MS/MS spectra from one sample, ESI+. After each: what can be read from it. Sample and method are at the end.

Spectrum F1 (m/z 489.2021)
**very strong (70-100%)** 489.203 [precursor]
**strong (30-70%)** 364.142 [C21H20N2O4+•]
**medium (10-30%)** 182.081 [C9H12NO3+] 123.044 [C7H7O2+] 267.089 [C16H13NO3+•] 282.113 [C17H16NO3+]
**weak (0-10%)** 348.153 140.071 [C7H10NO2+] 160.076 [C10H10NO+] 98.061 [C5H8NO+]
Annotation: Ion C28H29N2O6+, likely [M+H]+ of C28H28N2O6; structure open. It comes off at 658 s.

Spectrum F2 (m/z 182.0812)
**very strong (70-100%)** 140.071 [C7H10NO2+ (C2H2O lost)] 182.081 [precursor] 98.060 [C5H8NO+ (C4H4O2 lost)]
**strong (30-70%)** 143.034 70.066 [C4H8N+] 136.076 [C8H10NO+ (CH2O2 lost)]
**medium (10-30%)** 125.023 [C6H5O3+ (C3H7N lost)] 164.071 [C9H10NO2+ (H2O lost)] 83.050 [C5H7O+ (C4H5NO2 lost)]
**weak (0-10%)** 80.050 [C5H6N+]
Annotation: The ion is C9H12NO3+. It comes off at 661 s.

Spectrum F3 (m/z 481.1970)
**very strong (70-100%)** 182.081 [C9H12NO3+] 366.157 [C21H22N2O4+•] 101.060 [C5H9O2+] 129.055 [C6H9O3+]
**strong (30-70%)** 481.197 [precursor] 352.142 [C20H20N2O4+•] 160.076 [C10H10NO+]
**medium (10-30%)** 140.071 [C7H10NO2+] 226.123 [C15H16NO+] 98.061 [C5H8NO+]
Annotation: Best ion formula, uncertain: C26H29N2O7+. It comes off at 664 s.

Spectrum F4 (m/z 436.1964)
**very strong (70-100%)** 121.029 [C7H5O2+]
**medium (10-30%)** 153.127 [C10H17O+] 135.117 [C10H15+] 81.070 [C6H9+] 93.070 [C7H9+] 107.086 [C8H11+]
**weak (0-10%)** 71.050 [C4H7O+]
Annotation: The ion is C22H30NO8+. Likely class: Carboxylic acids and derivatives. It comes off at 671 s.

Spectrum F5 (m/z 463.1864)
**very strong (70-100%)** 182.081 [C9H12NO3+]
**strong (30-70%)** 463.187 [precursor] 322.144 [C20H20NO3+] 98.060 [C5H8NO+]
**medium (10-30%)** 140.071 [C7H10NO2+] 445.175 366.157 [C21H22N2O4+•] 347.139 [C21H19N2O3+] 184.076 [C12H10NO+] 305.129 [C19H17N2O2+]
Annotation: Best ion formula, uncertain: C26H27N2O6+. Another ion of the same compound would help confirm this. It comes off at 675 s.

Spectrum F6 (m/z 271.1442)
**very strong (70-100%)** 130.065 [C9H8N+]
**strong (30-70%)** 271.144 [precursor]
**medium (10-30%)** 198.128 [C14H16N+ (C2H3NO2 lost)]
**weak (0-10%)** 254.117 [C16H16NO2+ (NH3 lost)] 158.096 [C11H12N+] 208.112 [C15H14N+ (CH5NO2 lost)] 243.149 [C15H19N2O+ (CO lost)] 168.081 [C12H10N+]
Annotation: The ion is C16H19N2O2+. It comes off at 677 s.

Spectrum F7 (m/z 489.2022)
**very strong (70-100%)** 182.081 [C9H12NO3+] 364.142 [C21H20N2O4+•]
**strong (30-70%)** 366.157 [C21H22N2O4+•]
**medium (10-30%)** 489.205 [precursor] 184.076 [C12H10NO+] 140.071 [C7H10NO2+] 471.192 [C28H27N2O5+ (H2O lost)] 160.076 [C10H10NO+] 98.060 [C5H8NO+] 226.123 [C15H16NO+]
Annotation: Ion C28H29N2O6+, likely [M+H]+ of C28H28N2O6; structure open. It comes off at 682 s.

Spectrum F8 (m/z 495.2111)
**very strong (70-100%)** 367.165 [C21H23N2O4+]
**strong (30-70%)** 83.050 [C5H7O+] 366.157 [C21H22N2O4+•] 160.076 [C10H10NO+] 182.081 [C9H12NO3+]
**medium (10-30%)** 111.044 [C6H7O2+] 226.123 [C15H16NO+] 129.055 [C6H9O3+] 99.045 [C5H7O2+] 495.212 [precursor]
Annotation: The ion is C27H31N2O7+. It comes off at 690 s.

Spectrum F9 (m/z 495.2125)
**very strong (70-100%)** 367.165 [C21H23N2O4+]
**strong (30-70%)** 83.050 [C5H7O+]
**medium (10-30%)** 160.076 [C10H10NO+] 99.044 [C5H7O2+] 111.044 [C6H7O2+] 349.154 [C21H21N2O3+] 226.123 [C15H16NO+] 101.024 [C4H5O3+] 182.081 [C9H12NO3+] 129.055 [C6H9O3+]
Annotation: The ion is C27H31N2O7+. It comes off at 692 s.

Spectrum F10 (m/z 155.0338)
**very strong (70-100%)** 81.034 [C5H5O+ (C2H2O3 lost)] 71.050 [C4H7O+ (C3O3 lost)]
**strong (30-70%)** 109.029 [C6H5O2+ (CH2O2 lost)] 99.044 [C5H7O2+ (C2O2 lost)] 137.023 [C7H5O3+ (H2O lost)]
**medium (10-30%)** 127.039 [C6H7O3+ (CO lost)] 155.034 [precursor] 97.065
**weak (0-10%)** 83.013 [C4H3O2+ (C3H4O2 lost)] 85.065
Annotation: patulin, C7H6O4, [M+H]+, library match (level 2). SMILES O=C1C=C2C(=CCOC2O)O1. It comes off at 701 s.

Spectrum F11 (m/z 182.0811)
**very strong (70-100%)** 140.071 [C7H10NO2+ (C2H2O lost)] 98.060 [C5H8NO+ (C4H4O2 lost)] 182.081 [precursor] 70.066 [C4H8N+]
**strong (30-70%)** 143.034
**medium (10-30%)** 125.023 [C6H5O3+ (C3H7N lost)] 136.076 [C8H10NO+ (CH2O2 lost)] 164.070 [C9H10NO2+ (H2O lost)] 83.050 [C5H7O+ (C4H5NO2 lost)]
**weak (0-10%)** 108.081 [C7H10N+ (C2H2O3 lost)]
Annotation: The ion is C9H12NO3+. It comes off at 710 s.

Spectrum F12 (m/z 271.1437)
**very strong (70-100%)** 271.144 [precursor] 130.065 [C9H8N+]
**medium (10-30%)** 158.097 [C11H12N+] 243.149 [C15H19N2O+ (CO lost)]
**weak (0-10%)** 200.143 [C14H18N+ (C2HNO2 lost)] 184.076 [C12H10NO+ (C4H9NO lost)] 212.107 [C14H14NO+ (C2H5NO lost)] 226.122 [C15H16NO+ (CH3NO lost)] 157.089 143.073
Annotation: The ion is C16H19N2O2+. It comes off at 716 s.

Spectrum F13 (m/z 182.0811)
**very strong (70-100%)** 140.071 [C7H10NO2+ (C2H2O lost)] 182.081 [precursor] 98.060 [C5H8NO+ (C4H4O2 lost)]
**strong (30-70%)** 70.066 [C4H8N+] 143.034 125.023 [C6H5O3+ (C3H7N lost)]
**medium (10-30%)** 136.076 [C8H10NO+ (CH2O2 lost)] 164.071 [C9H10NO2+ (H2O lost)] 83.050 [C5H7O+ (C4H5NO2 lost)]
**weak (0-10%)** 97.029 [C5H5O2+ (C4H7NO lost)]
Annotation: The ion is C9H12NO3+. It comes off at 742 s.

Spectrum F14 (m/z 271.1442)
**very strong (70-100%)** 271.144 [precursor]
**strong (30-70%)** 130.065 [C9H8N+]
**medium (10-30%)** 158.097 [C11H12N+]
**weak (0-10%)** 243.149 [C15H19N2O+ (CO lost)] 229.061 200.143 [C14H18N+ (C2HNO2 lost)] 184.076 [C12H10NO+ (C4H9NO lost)] 257.056 226.123 [C15H16NO+ (CH3NO lost)] 212.107 [C14H14NO+ (C2H5NO lost)]
Annotation: The ion is C16H19N2O2+. It comes off at 754 s.

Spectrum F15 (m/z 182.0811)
**very strong (70-100%)** 140.071 [C7H10NO2+ (C2H2O lost)] 182.081 [precursor] 98.060 [C5H8NO+ (C4H4O2 lost)] 70.066 [C4H8N+]
**strong (30-70%)** 143.034 136.076 [C8H10NO+ (CH2O2 lost)]
**medium (10-30%)** 125.024 [C6H5O3+ (C3H7N lost)] 164.070 [C9H10NO2+ (H2O lost)] 83.050 [C5H7O+ (C4H5NO2 lost)]
**weak (0-10%)** 80.050 [C5H6N+]
Annotation: The ion is C9H12NO3+. It comes off at 768 s.

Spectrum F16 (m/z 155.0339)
**very strong (70-100%)** 81.034 [C5H5O+ (C2H2O3 lost)] 71.050 [C4H7O+ (C3O3 lost)]
**strong (30-70%)** 109.029 [C6H5O2+ (CH2O2 lost)] 99.045 [C5H7O2+ (C2O2 lost)]
**medium (10-30%)** 127.039 [C6H7O3+ (CO lost)] 137.023 [C7H5O3+ (H2O lost)] 155.034 [precursor]
**weak (0-10%)** 83.013 [C4H3O2+ (C3H4O2 lost)] 72.938 113.964
Annotation: Neutral formula C7H6O4 ([M+H]+); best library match patulin, SMILES C1C=C2OC(=O)C=C2C(O)O1. Compound class: Organoheterocyclic compounds / Pyrans. It comes off at 771 s.

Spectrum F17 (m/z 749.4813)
**very strong (70-100%)** 107.086 [C8H11+] 366.158 125.096 [C8H13O+]
**strong (30-70%)** 149.096 [C10H13O+] 182.081 123.081 [C8H11O+] 160.076
**medium (10-30%)** 153.091 [C9H13O2+] 109.065 [C7H9O+] 135.081 [C9H11O+]
Annotation: The ion is C42H69O11+. It comes off at 783 s.

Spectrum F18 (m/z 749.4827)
**very strong (70-100%)** 107.086 [C8H11+] 125.096 [C8H13O+]
**strong (30-70%)** 149.096 [C10H13O+] 123.081 [C8H11O+] 366.157 153.091 [C9H13O2+]
**medium (10-30%)** 109.065 [C7H9O+] 182.081 135.081 [C9H11O+] 109.102 [C8H13+]
Annotation: The ion is C42H69O11+. It comes off at 788 s.

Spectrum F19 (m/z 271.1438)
**very strong (70-100%)** 271.144 [precursor]
**strong (30-70%)** 130.065 [C9H8N+]
**medium (10-30%)** 158.097 [C11H12N+]
**weak (0-10%)** 243.149 [C15H19N2O+ (CO lost)] 184.076 [C12H10NO+ (C4H9NO lost)] 200.144 [C14H18N+ (C2HNO2 lost)] 212.107 [C14H14NO+ (C2H5NO lost)] 226.123 [C15H16NO+ (CH3NO lost)] 95.086 [C7H11+] 157.089
Annotation: The ion is C16H19N2O2+. It comes off at 789 s.

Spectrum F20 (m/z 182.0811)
**very strong (70-100%)** 140.071 [C7H10NO2+ (C2H2O lost)] 182.081 [precursor] 98.061 [C5H8NO+ (C4H4O2 lost)]
**strong (30-70%)** 70.066 [C4H8N+] 143.034
**medium (10-30%)** 136.076 [C8H10NO+ (CH2O2 lost)] 125.024 [C6H5O3+ (C3H7N lost)] 164.071 [C9H10NO2+ (H2O lost)] 83.050 [C5H7O+ (C4H5NO2 lost)]
**weak (0-10%)** 72.081
Annotation: The ion is C9H12NO3+. It comes off at 793 s.

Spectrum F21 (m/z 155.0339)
**very strong (70-100%)** 81.034 [C5H5O+ (C2H2O3 lost)] 71.050 [C4H7O+ (C3O3 lost)]
**strong (30-70%)** 109.029 [C6H5O2+ (CH2O2 lost)] 99.045 [C5H7O2+ (C2O2 lost)] 127.039 [C6H7O3+ (CO lost)] 137.023 [C7H5O3+ (H2O lost)]
**medium (10-30%)** 155.034 [precursor]
**weak (0-10%)** 83.013 [C4H3O2+ (C3H4O2 lost)] 72.938 113.964
Annotation: [M+H]+ of patulin (C7H6O4); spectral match. O=C1C=C2C(=CCOC2O)O1. Belongs to Pyrans. It comes off at 795 s.

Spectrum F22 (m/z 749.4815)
**very strong (70-100%)** 125.096 [C8H13O+] 107.086 [C8H11+]
**strong (30-70%)** 149.096 [C10H13O+] 123.081 [C8H11O+] 153.091 [C9H13O2+] 109.101 [C8H13+]
**medium (10-30%)** 109.065 [C7H9O+] 81.070 [C6H9+] 133.101 [C10H13+] 108.089
Annotation: The ion is C42H69O11+. It comes off at 800 s.

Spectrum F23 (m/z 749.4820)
**very strong (70-100%)** 125.096 [C8H13O+] 107.086 [C8H11+] 149.096 [C10H13O+]
**strong (30-70%)** 123.081 [C8H11O+] 153.091 [C9H13O2+]
**medium (10-30%)** 109.065 [C7H9O+] 135.081 [C9H11O+] 109.102 [C8H13+] 95.086 [C7H11+] 93.070 [C7H9+]
Annotation: The ion is C42H69O11+. It comes off at 802 s.

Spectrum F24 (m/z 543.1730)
**very strong (70-100%)** 87.045 [C4H7O2+]
**strong (30-70%)** 182.081 101.060 [C5H9O2+] 389.143
**medium (10-30%)** 370.088 98.060 [C5H8NO+] 140.071 [C7H10NO2+] 385.111 184.076 204.063
Annotation: Formula only (level 4): C23H28F2N4O7S, [M+H]+. It comes off at 820 s.

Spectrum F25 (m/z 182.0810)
**very strong (70-100%)** 140.071 [C7H10NO2+ (C2H2O lost)] 182.081 [precursor] 98.061 [C5H8NO+ (C4H4O2 lost)]
**strong (30-70%)** 143.034 70.066 [C4H8N+] 136.076 [C8H10NO+ (CH2O2 lost)]
**medium (10-30%)** 125.024 [C6H5O3+ (C3H7N lost)] 164.071 [C9H10NO2+ (H2O lost)] 83.050 [C5H7O+ (C4H5NO2 lost)] 154.050 [C7H8NO3+ (C2H4 lost)]
Annotation: The ion is C9H12NO3+. May be an in-source fragment of F24. It comes off at 823 s.

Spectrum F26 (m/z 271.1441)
**very strong (70-100%)** 271.144 [precursor]
**medium (10-30%)** 130.065 [C9H8N+]
**weak (0-10%)** 158.096 [C11H12N+] 243.149 [C15H19N2O+ (CO lost)] 184.076 [C12H10NO+ (C4H9NO lost)] 212.107 [C14H14NO+ (C2H5NO lost)] 200.143 [C14H18N+ (C2HNO2 lost)] 226.123 [C15H16NO+ (CH3NO lost)] 147.080 [C10H11O+] 254.118 [C16H16NO2+ (NH3 lost)]
Annotation: The ion is C16H19N2O2+. It comes off at 824 s.

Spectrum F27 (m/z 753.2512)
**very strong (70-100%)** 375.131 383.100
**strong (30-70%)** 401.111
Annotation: The ion is best explained as C23H44F3N4O20+. It comes off at 881 s.

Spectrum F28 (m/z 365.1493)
**very strong (70-100%)** 365.149 [precursor]
**strong (30-70%)** 347.139 [C21H19N2O3+ (H2O lost)]
**medium (10-30%)** 210.092 [C14H12NO+] 323.139 [C19H19N2O3+ (C2H2O lost)] 182.096 [C13H12N+]
**weak (0-10%)** 236.107 [C16H14NO+] 196.076 [C13H10NO+] 236.071 [C15H10NO2+] 253.133 [C16H17N2O+] 168.081 [C12H10N+]
Annotation: The ion is C21H21N2O4+. It comes off at 889 s.

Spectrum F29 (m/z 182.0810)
**very strong (70-100%)** 140.071 [C7H10NO2+ (C2H2O lost)] 182.081 [precursor]
**strong (30-70%)** 98.061 [C5H8NO+ (C4H4O2 lost)] 70.066 [C4H8N+] 143.034
**medium (10-30%)** 136.076 [C8H10NO+ (CH2O2 lost)] 125.024 [C6H5O3+ (C3H7N lost)] 164.071 [C9H10NO2+ (H2O lost)] 83.050 [C5H7O+ (C4H5NO2 lost)]
**weak (0-10%)** 108.081 [C7H10N+ (C2H2O3 lost)]
Annotation: The ion is C9H12NO3+. It comes off at 895 s.

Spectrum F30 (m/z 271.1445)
**very strong (70-100%)** 271.144 [precursor]
**medium (10-30%)** 130.065 [C9H8N+] 158.097 [C11H12N+] 243.149 [C15H19N2O+ (CO lost)]
**weak (0-10%)** 200.143 [C14H18N+ (C2HNO2 lost)] 184.076 [C12H10NO+ (C4H9NO lost)] 226.123 [C15H16NO+ (CH3NO lost)] 212.107 [C14H14NO+ (C2H5NO lost)] 157.088 [C11H11N+•] 254.118 [C16H16NO2+ (NH3 lost)]
Annotation: The ion is C16H19N2O2+. It comes off at 935 s.

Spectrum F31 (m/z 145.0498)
**very strong (70-100%)** 99.045 [C5H7O2+ (CH2O2 lost)]
**strong (30-70%)** 122.019
**medium (10-30%)** 71.050 [C4H7O+ (C2H2O3 lost)] 127.039 [C6H7O3+ (H2O lost)] 145.050 [precursor] 81.034 [C5H5O+ (CH2O2 + H2O lost)]
**weak (0-10%)** 85.029 [C4H5O2+ (C2H4O2 lost)] 97.008 121.966 85.048
Annotation: The ion is C6H9O4+. It comes off at 935 s.

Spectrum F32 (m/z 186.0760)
**very strong (70-100%)** 114.055 [C5H8NO2+ (C3H4O2 lost)]
**strong (30-70%)** 126.055 [C6H8NO2+ (C2H4O2 lost)] 85.029 [C4H5O2+] 112.022 186.076 [precursor]
**medium (10-30%)** 84.045 [C4H6NO+] 140.144 140.016 98.061 [C5H8NO+ (C3H4O3 lost)] 144.102
Annotation: The ion is C8H12NO4+. It comes off at 941 s.

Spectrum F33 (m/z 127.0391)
**very strong (70-100%)** 109.029 [C6H5O2+ (H2O lost)]
**strong (30-70%)** 81.034 [C5H5O+ (CH2O2 lost)] 127.039 [precursor]
Annotation: The ion is C6H7O3+. May be an in-source fragment. It comes off at 942 s.

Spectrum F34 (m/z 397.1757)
**very strong (70-100%)** 365.150 [C21H21N2O4+ (CH4O lost)] 200.071 [C12H10NO2+]
**strong (30-70%)** 214.123 [C14H16NO+] 242.117 [C15H16NO2+]
**medium (10-30%)** 379.129 184.076 [C12H10NO+] 212.107 [C14H14NO+] 226.122 [C15H16NO+] 347.139 [C21H19N2O3+ (CH6O2 lost)]
**weak (0-10%)** 236.107 [C16H14NO+]
Annotation: Ion C22H25N2O5+, likely [M+H]+ of C22H24N2O5; structure open. It comes off at 953 s.

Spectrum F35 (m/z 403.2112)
**very strong (70-100%)** 139.039 [C7H7O3+]
**strong (30-70%)** 403.212 [precursor] 83.050 [C5H7O+]
**medium (10-30%)** 143.086 [C11H11+] 89.060 167.071 [C9H11O3+] 109.065 [C7H9O+] 285.148 71.050 [C4H7O+] 297.148
Annotation: Formula C23H30O6, ion [M+H]+. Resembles Citreoviridin (COc1cc(=O)oc(C=CC=CC=CC(C)=CC2(C)OC(C)C(C)(O)C2O)c1C) but not peak for peak; possibly an isomer. Alternative with the same formula: Citreoviridin 1b (COc1cc(C=CC=CC=CC(C)=CC2(C)OC(C)C(C)(O)C2O)oc(=O)c1C). It comes off at 957 s.

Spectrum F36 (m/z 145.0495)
**very strong (70-100%)** 99.044 [C5H7O2+ (CH2O2 lost)]
**strong (30-70%)** 122.019
**medium (10-30%)** 71.050 [C4H7O+ (C2H2O3 lost)] 127.039 [C6H7O3+ (H2O lost)] 145.050 [precursor] 81.034 [C5H5O+ (CH2O2 + H2O lost)]
**weak (0-10%)** 85.048 85.029 [C4H5O2+ (C2H4O2 lost)] 97.008
Annotation: The ion is C6H9O4+. It comes off at 959 s.

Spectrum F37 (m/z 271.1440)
**very strong (70-100%)** 271.144 [precursor]
**medium (10-30%)** 158.097 [C11H12N+] 243.149 [C15H19N2O+ (CO lost)]
**weak (0-10%)** 184.076 [C12H10NO+ (C4H9NO lost)] 200.143 [C14H18N+ (C2HNO2 lost)] 130.065 [C9H8N+] 212.107 [C14H14NO+ (C2H5NO lost)] 254.118 [C16H16NO2+ (NH3 lost)] 226.122 [C15H16NO+ (CH3NO lost)] 143.073 [C10H9N+•]
Annotation: Precursor ion composition C16H19N2O2+; no structure assigned. It comes off at 959 s.

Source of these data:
Study organism: Streptomyces
Instrument: Q Exactive
Sample metadata: extract: methanol; genotype: wild type
Title: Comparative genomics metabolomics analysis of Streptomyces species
